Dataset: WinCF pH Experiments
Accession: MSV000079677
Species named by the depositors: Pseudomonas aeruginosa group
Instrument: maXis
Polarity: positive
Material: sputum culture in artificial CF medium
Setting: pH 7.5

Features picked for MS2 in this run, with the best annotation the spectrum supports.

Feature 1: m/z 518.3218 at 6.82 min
strong (>30%): 104.1047 184.0733 459.2457 [C21H41NaO7P+ (loss of C3H9N)] 460.2482
medium (5-30%): 81.0706 [C6H9+] 119.0878 125.0034 140.0715 [C7H10NO2+] 146.9812 [C2H5NaO4P+] 155.0671 [C6H12NaO3+] 202.9538 251.1576 275.1331 282.2101 313.2735 [C19H37O3+] 314.2757 321.2433 359.1852
Which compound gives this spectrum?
Composition C24H50NNaO7P+; not identified further. Class: Glycerophospholipids. Confidence 1.00.

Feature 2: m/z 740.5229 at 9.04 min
strong (>30%): 184.0734 [C5H15NO4P+] 599.5026 [C39H67O4+] 600.4973 [C38H66NO4+]
medium (5-30%): 119.0867 239.2495 269.2589 313.2728 [C19H37O3+] 351.2086 352.2086 361.1810 [C24H25O3+] 361.6761 381.2998 [C23H41O4+] 385.2765 [C28H35N+•] 537.5357 [C39H69+] 603.5480 682.4576 [C38H67O8P+•] 683.5151 737.4791
Which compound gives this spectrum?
Composition C41H75NO8P+; not identified further. Confidence 0.96.

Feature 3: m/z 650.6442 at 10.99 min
strong (>30%): 264.2687 [C18H34N+]
medium (5-30%): 95.0888 99.1318 101.0692 111.0543 200.1629 252.2693 [C17H34N+] 262.2510 [C18H32N+] 265.2691 282.2767 283.2839 300.3086 311.3116 614.6353 632.6406 648.5653 648.5999 648.7349
Identity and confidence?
Lipid: Cer 18:1;O2/24:0 (C42H83NO3, [M+H]+).

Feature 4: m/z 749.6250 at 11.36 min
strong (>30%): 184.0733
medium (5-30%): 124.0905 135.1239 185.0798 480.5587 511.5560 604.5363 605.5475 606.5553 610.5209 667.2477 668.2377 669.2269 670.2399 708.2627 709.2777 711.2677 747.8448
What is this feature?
Unknown.

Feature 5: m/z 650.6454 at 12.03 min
strong (>30%): 264.2687 [C18H34N+]
medium (5-30%): 252.2693 [C17H34N+] 265.2705 266.2732 282.2800 [C18H36NO+] 283.2810 614.6317 632.6323 [C42H82NO2+ (loss of H2O)] 633.6312
weak (<5%): 95.0841 264.3257 278.2816 369.3908 536.5757 [C36H74NO+] 537.5956 [C37H77O+] 634.6443 648.5251 648.5692
Annotation?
Fragments are those of a ceramide. Mass fits Cer 18:1;O2/24:0, C42H83NO3, as [M+H]+.

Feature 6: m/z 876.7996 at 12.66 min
strong (>30%): 184.0699 494.5669 [C34H72N+] 577.5205 [C37H69O4+] 578.5181 601.5182 603.5311 [C39H71O4+]
medium (5-30%): 157.1108 239.2387 480.5169 508.2229 536.5803 575.5029 [C37H67O4+] 576.5034 579.5255 580.5255 [C36H70NO4+] 602.5109 873.7510 874.6403
What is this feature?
Formula only (level 4): ion C55H106NO6+; adduct uncertain.

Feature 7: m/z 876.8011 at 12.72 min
strong (>30%): 184.0754 [C12H10NO+] 510.5578 [C34H72NO+] 577.5208 [C37H69O4+] 578.5261 579.5388 601.5178 603.5358 [C39H71O4+]
medium (5-30%): 123.1194 153.0957 511.5840 536.5724 [C36H74NO+] 537.5775 602.5156 603.2487 603.5936 604.5461 618.5154 874.6671
What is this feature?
The ion is best explained as C55H106NO6+.

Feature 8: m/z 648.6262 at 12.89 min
strong (>30%): 252.2681 [C17H34N+] 264.2690 [C18H34N+]
medium (5-30%): 139.0874 201.1622 [C15H21+] 209.1913 263.2559 265.1786 [C16H25O3+] 265.2716 282.2809 536.5762 [C36H74NO+] 537.5867 630.6226 631.6270 632.6381 645.5414 645.6251 646.6193 648.6261 [precursor]
Which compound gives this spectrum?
Head-group and chain ions give ceramide: Cer 18:1;O2/24:1, C42H81NO3, [M+H]+.
